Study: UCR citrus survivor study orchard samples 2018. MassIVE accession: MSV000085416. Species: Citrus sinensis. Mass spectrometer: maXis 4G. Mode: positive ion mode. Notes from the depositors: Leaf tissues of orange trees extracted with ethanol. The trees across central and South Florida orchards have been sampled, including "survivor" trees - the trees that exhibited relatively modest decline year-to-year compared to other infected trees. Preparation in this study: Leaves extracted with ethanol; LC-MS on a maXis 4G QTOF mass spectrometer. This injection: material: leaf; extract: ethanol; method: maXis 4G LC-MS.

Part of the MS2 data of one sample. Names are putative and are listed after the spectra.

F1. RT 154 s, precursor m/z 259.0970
259.097 100 C15H15O4+ (precursor)
229.050 25 C13H9O4+
227.070 10 C14H11O3+
205.051 6
189.055 5 C11H9O3+
201.054 4 C12H9O3+
230.053 4
217.051 4 C12H9O4+
213.054 4 C13H9O3+
228.076 3
203.033 2
244.073 2
217.089 2
203.069 2
160.136 2
177.057 2
243.064 2
226.062 1
161.059 1 C10H9O2+
199.075 1 C13H11O2+
229.087 1 C14H13O3+
241.085 1
F2. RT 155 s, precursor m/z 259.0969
259.097 100 C15H15O4+ (precursor)
229.050 20 C13H9O4+
227.072 8
189.055 6 C11H9O3+
201.054 5 C12H9O3+
244.073 3 C14H12O4+•
217.049 3 C12H9O4+
230.053 2
213.054 2
205.050 2 C11H9O4+
243.065 2 C14H11O4+
177.055 2 C10H9O3+
228.072 2
203.034 2 C11H7O4+
217.091 1
131.050 1
241.086 1 C15H13O3+
173.061 1 C11H9O2+
214.059 1
171.082 1
161.060 1 C10H9O2+
229.087 1 C14H13O3+
F3. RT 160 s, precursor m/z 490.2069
328.155 100 C19H22NO4+
177.055 80 C10H9O3+
490.207 47 C25H32NO9+ (precursor)
225.148 23 C13H21O3+
329.157 16
245.080 16
207.138 15 C13H19O2+
121.066 13 C8H9O+
145.030 13
178.058 12
259.097 10 C15H15O4+
85.029 8 C4H5O2+
175.040 7
243.160 6 C13H23O4+
227.165 6 C13H23O3+
127.040 5
208.099 5
241.142 5
109.028 4 C6H5O2+
331.080 4 C17H15O7+
203.071 4
330.162 4
F4. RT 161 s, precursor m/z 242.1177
224.108 100 C15H14NO+
105.034 85 C7H5O+
189.053 53
131.048 43
201.052 29
83.048 21 C5H7O+
128.064 15
77.038 15 C6H5+
228.092 14
213.057 12
171.042 11
159.043 10
203.076 10
171.072 9
84.048 9
161.141 9
217.076 9
127.057 8
215.077 8
214.118 8
158.995 7
170.025 7
F5. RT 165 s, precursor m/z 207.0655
207.065 100 C11H11O4+ (precursor)
175.040 65 C10H7O3+
119.049 39 C8H7O+
147.044 32 C9H7O2+
179.070 9 C10H11O3+
91.054 8 C7H7+
132.020 7
157.040 7
164.045 6
149.024 5 C8H5O3+
176.045 4
120.050 4
148.046 4
118.042 3
135.084 3
151.076 3 C9H11O2+
133.928 2
163.035 2
95.046 2
136.053 2
105.029 2
191.029 2
F6. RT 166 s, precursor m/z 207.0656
207.066 100 C11H11O4+ (precursor)
175.039 75 C10H7O3+
147.044 45 C9H7O2+
119.049 40 C8H7O+
91.055 16 C7H7+
148.046 8
149.023 7 C8H5O3+
179.070 6 C10H11O3+
176.044 5
157.040 5
120.053 3
146.039 3
164.050 3
136.052 3
151.076 2
132.025 2
117.034 2
163.037 2
135.047 2
192.040 2
129.033 2
92.059 2
F7. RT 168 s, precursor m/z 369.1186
207.066 100 C11H11O4+
175.039 29 C10H7O3+
351.109 22
147.044 18 C9H7O2+
208.070 14
369.119 11 C17H21O9+ (precursor)
119.049 7 C8H7O+
176.044 4
352.112 3
109.029 3
179.070 3
225.078 3
309.099 2
160.039 2
127.042 2
209.069 2
81.033 2
99.045 1
85.028 1
149.022 1
121.061 1
F8. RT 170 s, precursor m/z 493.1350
245.081 100 C14H13O4+
177.055 28 C10H9O3+
175.039 22 C10H7O3+
246.085 17
242.121 17
127.038 15 C6H7O3+
227.071 13 C14H11O3+
493.133 13 C23H25O12+ (precursor)
203.071 9 C12H11O3+
85.029 9 C4H5O2+
287.094 9
145.029 8 C9H5O2+
109.029 7 C6H5O2+
243.121 7
231.053 6
121.064 6 C8H9O+
229.087 5 C14H13O3+
187.037 5
178.057 5
247.097 5 C14H15O4+
145.049 4 C6H9O4+
163.145 4
F9. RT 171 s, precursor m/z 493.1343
245.081 100 C14H13O4+
177.055 32 C10H9O3+
175.040 21 C10H7O3+
246.086 15
227.071 12 C14H11O3+
127.039 10 C6H7O3+
493.131 10 C23H25O12+ (precursor)
242.118 8
203.071 7 C12H11O3+
145.029 7 C9H5O2+
109.029 6 C6H5O2+
229.085 6 C14H13O3+
273.077 6 C15H13O5+
231.048 6
287.090 4
105.032 4
85.029 4
145.050 4
159.028 4
87.007 3
228.074 3
247.091 3
F10. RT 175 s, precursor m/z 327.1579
327.158 100 C20H23O4+ (precursor)
271.097 44 C16H15O4+
239.070 30 C15H11O3+
149.060 15 C9H9O2+
297.114 14
241.049 14 C14H9O4+
285.112 14 C17H17O4+
255.064 13
259.094 11
211.073 9
121.100 9
183.079 8
223.132 7
298.115 7
241.081 6
155.086 6 C12H11+
203.035 6 C11H7O4+
213.057 6
315.077 6
243.064 5
272.103 5
286.117 5
F11. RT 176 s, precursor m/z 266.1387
220.133 100 C13H18NO2+
266.140 88 C14H20NO4+ (precursor)
206.117 63 C12H16NO2+
192.139 60 C12H18NO+
160.112 50 C11H14N+
148.112 46 C10H14N+
134.094 24
165.116 14 C10H15NO+•
161.117 13
178.122 13 C11H16NO+
207.123 12
248.125 11
221.137 10
133.089 10 C9H11N+•
193.141 10
132.080 10
162.128 9 C11H16N+
146.098 7
249.119 5
145.088 4
158.988 4
220.099 4
F12. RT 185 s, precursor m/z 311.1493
121.101 100 C9H13+
149.096 62 C10H13O+
93.070 38 C7H9+
293.138 19 C16H21O5+
167.107 19 C10H15O2+
311.151 16 C16H23O6+ (precursor)
109.028 13 C6H5O2+
79.054 10 C6H7+
119.085 9
85.029 8 C4H5O2+
81.034 8 C5H5O+
150.101 7
107.086 7 C8H11+
131.084 6
127.039 6 C6H7O3+
121.067 6
122.103 5
97.029 5 C5H5O2+
168.110 5
105.069 4 C8H9+
145.048 3
163.115 3
F13. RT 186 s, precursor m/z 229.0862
229.087 100 C14H13O3+ (precursor)
175.039 13 C10H7O3+
187.038 6 C11H7O3+
213.054 6
214.062 5
159.043 4
211.075 3 C14H11O2+
201.056 2
131.049 2 C9H7O+
173.061 2 C11H9O2+
189.054 2 C11H9O3+
187.073 2
155.086 2 C12H11+
147.044 2 C9H7O2+
185.059 1 C12H9O2+
173.095 1
157.066 1
201.092 1 C13H13O2+
176.042 1
183.077 1
186.068 1
215.065 1
F14. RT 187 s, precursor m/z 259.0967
259.097 100 C15H15O4+ (precursor)
229.049 27 C13H9O4+
227.070 8 C14H11O3+
201.055 5 C12H9O3+
205.050 5 C11H9O4+
189.055 5 C11H9O3+
244.074 5 C14H12O4+•
217.050 5 C12H9O4+
230.053 4
243.065 3 C14H11O4+
213.054 3 C13H9O3+
228.074 2
203.034 2 C11H7O4+
231.068 2
190.057 2
217.079 1
177.055 1 C10H9O3+
173.058 1
202.089 1
231.102 1 C14H15O3+
199.081 1
215.071 1 C13H11O3+
F15. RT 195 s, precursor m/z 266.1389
220.133 100 C13H18NO2+
266.138 71 C14H20NO4+ (precursor)
192.138 64 C12H18NO+
206.118 62 C12H16NO2+
160.111 54
148.111 29
133.089 25
134.096 20 C9H12N+
248.128 16 C14H18NO3+
132.081 12 C9H10N+
145.093 12
161.111 11
221.139 9
178.125 9
193.146 9
165.119 9
207.124 8
188.098 7
162.126 6
149.113 6
205.079 5
146.095 4
F16. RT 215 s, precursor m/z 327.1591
327.159 100 C20H23O4+ (precursor)
239.070 33 C15H11O3+
271.096 25
285.113 25 C17H17O4+
177.055 23 C10H9O3+
297.111 20
145.029 12 C9H5O2+
241.049 12 C14H9O4+
255.063 10
259.097 10 C15H15O4+
121.063 9
203.032 9
183.082 8
272.103 7
229.050 6 C13H9O4+
213.054 6 C13H9O3+
256.069 6
286.117 5
240.074 5
184.085 4
157.061 4
296.138 4
F17. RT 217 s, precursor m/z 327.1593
327.159 100 C20H23O4+ (precursor)
271.097 29 C16H15O4+
297.109 22
239.071 22 C15H11O3+
285.112 16 C17H17O4+
177.052 11
259.097 8 C15H15O4+
211.076 8 C14H11O2+
217.049 8 C12H9O4+
241.053 7
253.089 6
255.064 6
241.091 6
229.049 5 C13H9O4+
213.054 5 C13H9O3+
145.028 5 C9H5O2+
183.081 5 C13H11O+
121.066 4
227.066 4
171.079 4
191.037 4
240.074 4
F18. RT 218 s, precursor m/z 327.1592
327.159 100 C20H23O4+ (precursor)
271.096 24 C16H15O4+
239.071 24 C15H11O3+
285.112 19 C17H17O4+
297.112 10 C18H17O4+
241.051 10 C14H9O4+
259.100 9
255.066 8
211.077 7 C14H11O2+
203.037 7
272.102 6
185.061 5 C12H9O2+
213.055 4 C13H9O3+
240.072 3
253.085 3
155.083 3
227.071 3 C14H11O3+
256.069 3
242.051 3
295.133 3 C19H19O3+
229.088 3
229.047 3
F19. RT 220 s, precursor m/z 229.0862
229.087 100 C14H13O3+ (precursor)
175.038 13 C10H7O3+
214.061 6
159.045 6 C10H7O2+
213.054 4
187.039 3 C11H7O3+
131.049 3 C9H7O+
201.053 3
176.042 2
147.046 2
211.076 2 C14H11O2+
185.060 2 C12H9O2+
155.088 2
201.092 2 C13H13O2+
187.075 2 C12H11O2+
115.055 1 C9H7+
171.043 1 C11H7O2+
128.061 1
186.067 1
173.056 1
152.063 1
170.071 1
F20. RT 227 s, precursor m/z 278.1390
219.103 100 C13H15O3+
201.092 91 C13H13O2+
141.070 84 C11H9+
278.137 71 C15H20NO4+ (precursor)
213.092 62
214.090 48
188.085 47
169.066 44 C12H9O+
170.074 41 C12H10O+•
173.059 41 C11H9O2+
145.066 32 C10H9O+
159.080 31
202.099 31 C13H14O2+•
187.073 29
168.080 28
129.069 26
158.068 26
186.071 26
190.087 26 C11H12NO2+
131.084 25
157.064 24
176.072 23
F21. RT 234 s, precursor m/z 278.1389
243.101 100 C15H15O3+
189.055 20 C11H9O3+
244.104 15
201.056 8
192.067 7
175.040 6
219.173 6
131.049 6 C9H7O+
141.069 5 C11H9+
187.036 4
173.057 4
159.118 3
215.107 3
159.042 3
161.053 3
219.102 2
205.051 2
168.083 2
109.102 2
215.073 2
190.062 2
213.087 2
F22. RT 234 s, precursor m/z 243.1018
243.102 100 C15H15O3+ (precursor)
189.054 22 C11H9O3+
175.039 15 C10H7O3+
203.071 13 C12H11O3+
131.050 11 C9H7O+
201.056 9
159.043 7 C10H7O2+
228.078 7 C14H12O3+•
173.061 5
213.054 5 C13H9O3+
187.040 5 C11H7O3+
197.058 4
200.082 4 C13H12O2+•
215.068 4
185.058 3
190.057 3
212.082 3
227.068 3
214.062 3 C13H10O3+•
115.054 2 C9H7+
129.070 2 C10H9+
176.041 2
F23. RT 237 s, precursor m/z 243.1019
243.103 100 C15H15O3+ (precursor)
189.055 10 C11H9O3+
175.039 10 C10H7O3+
201.055 7 C12H9O3+
159.045 5 C10H7O2+
228.079 5 C14H12O3+•
213.055 4 C13H9O3+
187.039 4 C11H7O3+
131.049 3 C9H7O+
173.058 3
185.057 3
214.062 3 C13H10O3+•
212.083 2 C14H12O2+•
211.078 2
147.044 2 C9H7O2+
229.083 2
227.070 2 C14H11O3+
215.067 2
183.080 2 C13H11O+
215.111 2
169.064 2 C12H9O+
190.057 2
F24. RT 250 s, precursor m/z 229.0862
229.086 100 C14H13O3+ (precursor)
175.039 13 C10H7O3+
213.054 8
187.039 7 C11H7O3+
214.063 5 C13H10O3+•
159.044 5 C10H7O2+
185.060 3 C12H9O2+
211.075 3 C14H11O2+
201.054 2 C12H9O3+
176.043 2
131.048 2 C9H7O+
189.053 2
120.043 2
173.060 2 C11H9O2+
173.096 2 C12H13O+
187.079 1
147.042 1
201.090 1
160.049 1
115.053 1
128.062 1
145.066 1 C10H9O+
F25. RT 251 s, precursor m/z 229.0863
229.086 100 C14H13O3+ (precursor)
175.039 12 C10H7O3+
159.044 6 C10H7O2+
214.061 5
187.040 4 C11H7O3+
213.054 4 C13H9O3+
131.049 3 C9H7O+
201.056 3 C12H9O3+
187.076 2 C12H11O2+
211.077 2
147.044 2 C9H7O2+
185.058 2
155.086 2 C12H11+
173.061 2
186.066 2
189.055 1 C11H9O3+
157.066 1
145.065 1 C10H9O+
176.045 1
188.043 1
158.072 1
171.047 1

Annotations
F1 (259.0970): Likely formula C15H14O4 ([M+H]+, ion C15H15O4+). Likely class: Coumarins and derivatives.
Ranked candidates for C15H14O4 [M+H]+: Xanthoxyletin, COc1c2c(cc3oc(=O)ccc13)OC(C)(C)C=C2 (24%); 5-Methoxyseselin, COc1cc2c(c3oc(=O)ccc13)C=CC(C)(C)O2 (7%); not listed (69%)
F2 (259.0969): Likely formula C15H14O4 ([M+H]+, ion C15H15O4+). Likely class: Coumarins and derivatives.
Ranked candidates for C15H14O4 [M+H]+: Xanthoxyletin, COc1c2c(cc3oc(=O)ccc13)OC(C)(C)C=C2 (24%); 5-Methoxyseselin, COc1cc2c(c3oc(=O)ccc13)C=CC(C)(C)O2 (7%); not listed (69%)
F3 (490.2069): Likely formula C25H31NO9 ([M+H]+, ion C25H32NO9+).
F4 (242.1177): Likely formula C15H15NO2 ([M+H]+, ion C15H16NO2+).
Ranked candidates for C15H15NO2 [M+H]+: Mefenamic acid, Cc1cccc(Nc2ccccc2C(=O)O)c1C (26%); N-[5-(hydroxymethyl)-2-methylphenyl]benzamide, Cc1ccc(CO)cc1NC(=O)c1ccccc1 (4%); N-(3-methoxy-2-methylphenyl)benzamide, COc1cccc(NC(=O)c2ccccc2)c1C (4%); not listed (66%)
F5 (207.0655): The ion is C11H11O4+.
F6 (207.0656): The ion is C11H11O4+. Likely class: Cinnamic acids and derivatives.
F7 (369.1186): The ion is C17H21O9+. Likely class: Cinnamic acids and derivatives.
F8 (493.1350): The ion is C23H25O12+. Likely class: Coumarins and derivatives.
F9 (493.1343): The ion is C23H25O12+. Likely class: Coumarins and derivatives.
F10 (327.1579): Likely formula C20H22O4 ([M+H]+, ion C20H23O4+).
Ranked candidates for C20H22O4 [M+H]+: Dentatin, C=CC(C)(C)c1c2c(c(OC)c3ccc(=O)oc13)C=CC(C)(C)O2 (29%); C=CC(C)(C)c1c(OC)c2c(c3ccc(=O)oc13)OC(C)(C)C=C2 (17%); not listed (54%)
F11 (266.1387): C14H19NO4, [M+H]+: COCC(=O)N(c1c(C)cccc1C)C(C)C(=O)O or an isomer (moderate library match).
F12 (311.1493): The ion is C16H23O6+.
F13 (229.0862): Likely formula C14H12O3 ([M+H]+, ion C14H13O3+).
Ranked candidates for C14H12O3 [M+H]+: Seselin, CC1(C)C=Cc2c(ccc3ccc(=O)oc23)O1 (10%); Xanthyletin, CC1(C)C=Cc2cc3ccc(=O)oc3cc2O1 (10%); not listed (80%)
F14 (259.0967): The ion is C15H15O4+. Likely class: Coumarins and derivatives.
F15 (266.1389): The ion is C14H20NO4+. Likely class: Carboxylic acids and derivatives.
F16 (327.1591): Likely formula C20H22O4 ([M+H]+, ion C20H23O4+).
Ranked candidates for C20H22O4 [M+H]+: C=CC(C)(C)c1c(OC)c2c(c3ccc(=O)oc13)OC(C)(C)C=C2 (7%); Dentatin, C=CC(C)(C)c1c2c(c(OC)c3ccc(=O)oc13)C=CC(C)(C)O2 (7%); not listed (86%)
F17 (327.1593): Likely formula C20H22O4 ([M+H]+, ion C20H23O4+).
Ranked candidates for C20H22O4 [M+H]+: Dentatin, C=CC(C)(C)c1c2c(c(OC)c3ccc(=O)oc13)C=CC(C)(C)O2 (29%); C=CC(C)(C)c1c(OC)c2c(c3ccc(=O)oc13)OC(C)(C)C=C2 (17%); not listed (54%)
F18 (327.1592): Likely formula C20H22O4 ([M+H]+, ion C20H23O4+).
Ranked candidates for C20H22O4 [M+H]+: Dentatin, C=CC(C)(C)c1c2c(c(OC)c3ccc(=O)oc13)C=CC(C)(C)O2 (29%); C=CC(C)(C)c1c(OC)c2c(c3ccc(=O)oc13)OC(C)(C)C=C2 (17%); not listed (54%)
F19 (229.0862): The ion is C14H13O3+. Possibly formed in the source.
F20 (278.1390): The ion is C15H20NO4+.
F21 (278.1389): Likely formula C15H16O4 ([M+NH4]+, ion C15H20NO4+). Likely class: Coumarins and derivatives.
F22 (243.1018): The ion is C15H15O3+. Likely class: Coumarins and derivatives.
F23 (243.1019): The ion is C15H15O3+. Likely class: Coumarins and derivatives.
F24 (229.0862): Likely formula C14H12O3 ([M+H]+, ion C14H13O3+).
Ranked candidates for C14H12O3 [M+H]+: Seselin, CC1(C)C=Cc2c(ccc3ccc(=O)oc23)O1 (19%); Xanthyletin, CC1(C)C=Cc2cc3ccc(=O)oc3cc2O1 (11%); not listed (70%)
F25 (229.0863): Likely formula C14H12O3 ([M+H]+, ion C14H13O3+).
Ranked candidates for C14H12O3 [M+H]+: Seselin, CC1(C)C=Cc2c(ccc3ccc(=O)oc23)O1 (19%); Xanthyletin, CC1(C)C=Cc2cc3ccc(=O)oc3cc2O1 (11%); not listed (70%)
